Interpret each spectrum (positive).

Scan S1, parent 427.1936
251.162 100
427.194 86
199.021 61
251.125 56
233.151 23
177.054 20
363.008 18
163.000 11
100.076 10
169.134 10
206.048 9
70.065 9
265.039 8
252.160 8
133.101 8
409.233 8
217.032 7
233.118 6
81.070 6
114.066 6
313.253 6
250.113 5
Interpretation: Fragment formulas: 251.162 C13H24NaO3+, 251.125 C12H20NaO4+, 199.021 C6H8NaO6+. C19H32NaO9+; most likely C19H32O9 as [M+Na]+. No structure assigned. Elutes at 117 s.

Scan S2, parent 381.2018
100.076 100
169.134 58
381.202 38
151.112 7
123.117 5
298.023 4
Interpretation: Assigned ions: 169.134 C9H17N2O+, 151.112 C10H15O+, 123.117 C9H15+, 100.076 C5H10NO+. Ion C19H29N2O6+; neutral C19H28N2O6, RDBE 7; structure open. Elutes at 118 s.

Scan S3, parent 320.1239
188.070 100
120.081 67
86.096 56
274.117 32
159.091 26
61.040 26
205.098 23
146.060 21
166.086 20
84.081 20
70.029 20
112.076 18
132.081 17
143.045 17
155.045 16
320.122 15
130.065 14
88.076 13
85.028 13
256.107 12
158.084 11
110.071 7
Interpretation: C15H18N3O5+; most likely C15H17N3O5 as [M+H]+. No structure assigned. Class: Carboxylic acids and derivatives. Elutes at 119 s.
Candidates for C15H17N3O5 [M+H]+, with the chance of each: aspartyltryptophan, NC(CC(=O)O)C(=O)NC(Cc1c[nH]c2ccccc12)C(=O)O, p=0.44; something else, p=0.56

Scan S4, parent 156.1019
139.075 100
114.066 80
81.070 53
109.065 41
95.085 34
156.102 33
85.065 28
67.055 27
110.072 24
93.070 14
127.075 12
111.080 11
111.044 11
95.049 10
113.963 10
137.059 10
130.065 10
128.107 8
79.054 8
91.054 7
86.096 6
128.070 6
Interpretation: Fragment formulas: 139.075 C8H11O2+, 109.065 C7H9O+, 95.085 C7H11+, 81.070 C6H9+. Composition C8H14NO2+; not identified further. Elutes at 120 s.

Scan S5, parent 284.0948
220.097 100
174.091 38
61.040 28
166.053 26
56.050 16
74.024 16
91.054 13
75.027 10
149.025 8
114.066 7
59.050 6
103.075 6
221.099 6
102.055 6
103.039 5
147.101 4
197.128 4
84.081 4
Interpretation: C13H18NO4S+; most likely C13H17NO4S as [M+H]+. No structure assigned. Elutes at 121 s.
Candidates for C13H17NO4S [M+H]+, with the chance of each: 4-methylsulfinyl-2-[(2-phenylacetyl)amino]butanoic acid, CS(=O)CCC(NC(=O)Cc1ccccc1)C(=O)O (in silico), p=0.22; something else, p=0.78

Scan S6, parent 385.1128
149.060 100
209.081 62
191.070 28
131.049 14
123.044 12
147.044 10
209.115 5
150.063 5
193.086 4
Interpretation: Composition C17H21O10+; not identified further. Elutes at 121 s.

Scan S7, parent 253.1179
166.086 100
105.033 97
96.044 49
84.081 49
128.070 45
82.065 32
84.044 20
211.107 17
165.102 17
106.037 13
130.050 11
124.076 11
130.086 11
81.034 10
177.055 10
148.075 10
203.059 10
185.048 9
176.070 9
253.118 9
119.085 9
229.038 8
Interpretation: C12H17N2O4+; most likely C12H16N2O4 as [M+H]+. No structure assigned. Class: Carboxylic acids and derivatives. Elutes at 121 s.

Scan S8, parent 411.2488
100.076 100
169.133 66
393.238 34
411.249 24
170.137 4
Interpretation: Tentative composition C21H35N2O6+. Elutes at 123 s.

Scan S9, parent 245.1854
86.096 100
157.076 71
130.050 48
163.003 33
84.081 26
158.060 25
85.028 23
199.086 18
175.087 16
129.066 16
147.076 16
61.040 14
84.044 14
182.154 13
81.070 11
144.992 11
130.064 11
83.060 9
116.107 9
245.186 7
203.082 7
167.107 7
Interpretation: C12H25N2O3+; most likely C12H24N2O3 as [M+H]+. No structure assigned. Class: Carboxylic acids and derivatives. Elutes at 123 s.

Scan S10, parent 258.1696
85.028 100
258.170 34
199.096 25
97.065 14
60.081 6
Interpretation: CAR 6:1, C13H23NO4, [M+H]+; acylcarnitine by its class-specific fragments. Double-bond position and branching are not determined. Elutes at 123 s.

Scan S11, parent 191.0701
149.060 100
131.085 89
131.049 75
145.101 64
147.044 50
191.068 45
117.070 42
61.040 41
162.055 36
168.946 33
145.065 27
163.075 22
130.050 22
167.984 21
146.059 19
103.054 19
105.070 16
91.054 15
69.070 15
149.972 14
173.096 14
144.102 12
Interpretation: Fragment formulas: 149.060 C9H9O2+, 147.044 C9H7O2+, 131.049 C9H7O+, 117.070 C9H9+. Composition C11H11O3+; not identified further. Elutes at 124 s.

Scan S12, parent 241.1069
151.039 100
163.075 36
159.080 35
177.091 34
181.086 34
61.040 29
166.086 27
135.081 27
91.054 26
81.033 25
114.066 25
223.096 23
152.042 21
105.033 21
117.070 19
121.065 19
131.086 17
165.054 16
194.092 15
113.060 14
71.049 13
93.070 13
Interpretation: Main product ions: 181.086 C10H13O3+, 177.091 C11H13O2+, 163.075 C10H11O2+, 159.080 C11H11O+, 151.039 C8H7O3+, 135.081 C9H11O+. C12H17O5+; most likely C12H16O5 as [M+H]+. No structure assigned. Elutes at 124 s.
Candidates for C12H16O5 [M+H]+, with the chance of each: 2-carboxyethyl-5-furanpentanoic acid, O=C(O)CCCCc1ccc(CCC(=O)O)o1, p=0.10; O=C(O)CC1CCC2OC3CC2(CCC3=O)O1, p=0.05; something else, p=0.85

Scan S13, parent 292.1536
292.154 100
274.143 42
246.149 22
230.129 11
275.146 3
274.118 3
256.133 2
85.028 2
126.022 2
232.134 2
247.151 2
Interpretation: Fragment formulas: 274.143 C16H20NO3+, 256.133 C16H18NO2+, 246.149 C15H20NO2+. C16H22NO4+; most likely C16H21NO4 as [M+H]+. No structure assigned. Elutes at 125 s.
Candidates for C16H21NO4 [M+H]+, with the chance of each: O=C1CC2CC3C(=O)C4(O)N5CCCC13C4(C2)C(O)CC5, p=0.21; O=C1C=C2C(O)(CCCN3CCC4=CCC(O)CC423)CO1, p=0.04; something else, p=0.75

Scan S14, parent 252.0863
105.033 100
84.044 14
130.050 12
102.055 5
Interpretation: Neutral formula C12H13NO5 ([M+H]+); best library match 2-(phenylcarbonylamino)pentanedioic acid, SMILES O=C(O)CCC(NC(=O)c1ccccc1)C(=O)O. Elutes at 126 s.

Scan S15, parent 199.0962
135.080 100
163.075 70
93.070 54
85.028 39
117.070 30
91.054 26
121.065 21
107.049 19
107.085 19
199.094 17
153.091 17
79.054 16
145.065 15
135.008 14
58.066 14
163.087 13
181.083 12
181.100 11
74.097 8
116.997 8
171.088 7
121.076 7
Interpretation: Assigned ions: 163.075 C10H11O2+, 135.080 C9H11O+, 117.070 C9H9+, 93.070 C7H9+, 91.054 C7H7+, 85.028 C4H5O2+. Composition C10H15O4+; not identified further. Co-elutes with S10, which gives this ion as a fragment: possibly formed in the source. Elutes at 126 s.

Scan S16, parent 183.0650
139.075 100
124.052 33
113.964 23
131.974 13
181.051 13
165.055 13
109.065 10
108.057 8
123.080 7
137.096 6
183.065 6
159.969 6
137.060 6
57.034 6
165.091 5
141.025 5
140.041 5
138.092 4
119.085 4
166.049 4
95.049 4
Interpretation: Composition C9H11O4+; not identified further. Elutes at 128 s.

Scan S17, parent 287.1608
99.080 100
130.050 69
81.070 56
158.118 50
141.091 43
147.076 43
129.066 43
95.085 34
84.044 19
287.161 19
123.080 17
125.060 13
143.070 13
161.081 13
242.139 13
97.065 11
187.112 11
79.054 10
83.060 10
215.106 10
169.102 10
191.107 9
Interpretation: C13H23N2O5+; most likely C13H22N2O5 as [M+H]+. No structure assigned. Class: Carboxylic acids and derivatives. Elutes at 128 s.

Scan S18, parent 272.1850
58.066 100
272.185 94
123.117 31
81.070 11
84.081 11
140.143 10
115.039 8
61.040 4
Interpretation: C14H26NO4+; most likely C14H25NO4 as [M+H]+. No structure assigned. Class: Fatty Acyls. Elutes at 130 s.
Candidates for C14H25NO4 [M+H]+, with the chance of each: COC(=O)CCC(=O)OC1CC(C)(C)NC(C)(C)C1, p=0.25; CC1(C)CC(OC(=O)CCCC(=O)O)CC(C)(C)N1, p=0.23; CC(CC(=O)OC1CC(C)(C)NC(C)(C)C1)C(=O)O, p=0.04; something else, p=0.48

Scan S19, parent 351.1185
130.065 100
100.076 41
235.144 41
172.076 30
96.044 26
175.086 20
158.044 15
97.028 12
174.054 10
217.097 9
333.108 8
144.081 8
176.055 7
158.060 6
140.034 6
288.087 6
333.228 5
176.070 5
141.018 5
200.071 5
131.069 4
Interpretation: C16H19N2O7+; most likely C16H18N2O7 as [M+H]+. No structure assigned. Elutes at 130 s.

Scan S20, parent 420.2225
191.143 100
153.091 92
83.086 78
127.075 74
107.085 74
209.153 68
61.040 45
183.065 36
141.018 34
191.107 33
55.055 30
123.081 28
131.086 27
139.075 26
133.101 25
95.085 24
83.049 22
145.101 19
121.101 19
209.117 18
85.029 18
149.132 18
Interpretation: C19H34NO9+; most likely C19H30O9 as [M+NH4]+. No structure assigned. Elutes at 131 s.

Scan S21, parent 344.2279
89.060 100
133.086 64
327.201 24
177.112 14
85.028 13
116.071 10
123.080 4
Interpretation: heptaethylene glycol, OCCOCCOCCOCCOCCOCCOCCO; C14H30O8, [M+NH4]+. No standard was run. Class: Organooxygen compounds. Elutes at 131 s.
Candidates for C14H30O8 [M+NH4]+, with the chance of each: heptaethylene glycol, OCCOCCOCCOCCOCCOCCOCCO, p=0.94; something else, p=0.06

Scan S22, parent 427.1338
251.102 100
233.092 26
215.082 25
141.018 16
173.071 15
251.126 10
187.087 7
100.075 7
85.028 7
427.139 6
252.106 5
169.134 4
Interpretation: C18H23N2O10+; most likely C18H22N2O10 as [M+H]+. No structure assigned. Elutes at 131 s.

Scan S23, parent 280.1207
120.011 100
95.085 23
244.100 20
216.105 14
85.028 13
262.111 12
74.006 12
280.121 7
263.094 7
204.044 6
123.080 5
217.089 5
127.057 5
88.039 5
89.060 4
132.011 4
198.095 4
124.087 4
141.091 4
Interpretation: Main product ions: 244.100 C11H18NO3S+, 120.011 C3H6NO2S+, 95.085 C7H11+. C11H22NO5S+; most likely C11H21NO5S as [M+H]+. No structure assigned. Class: Carboxylic acids and derivatives. Elutes at 132 s.
Candidates for C11H21NO5S [M+H]+, with the chance of each: CCCCCC(O)C(SCC(N)C(=O)O)C(=O)O (in silico), p=0.15; something else, p=0.85

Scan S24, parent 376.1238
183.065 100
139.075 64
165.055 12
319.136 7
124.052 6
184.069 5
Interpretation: Peaks explained: 183.065 C9H11O4+, 165.055 C9H9O3+, 139.075 C8H11O2+. C15H22NO10+; most likely C15H18O10 as [M+NH4]+. No structure assigned. Elutes at 133 s.

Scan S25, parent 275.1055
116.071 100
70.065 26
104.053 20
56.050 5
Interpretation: C11H19N2O4S+; most likely C11H18N2O4S as [M+H]+. No structure assigned. Class: Carboxylic acids and derivatives. Elutes at 134 s.
Candidates for C11H18N2O4S [M+H]+, with the chance of each: CSCCC(NC=O)C(=O)N1CCCC1C(=O)O (in silico), p=0.23; something else, p=0.77

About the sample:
Organism: Homo sapiens
Mass spectrometer: Q Exactive
Material: urine
Method: C18 RP-UHPLC, positive mode, Q Exactive
Project: IIN - Seed Urine Data
MassIVE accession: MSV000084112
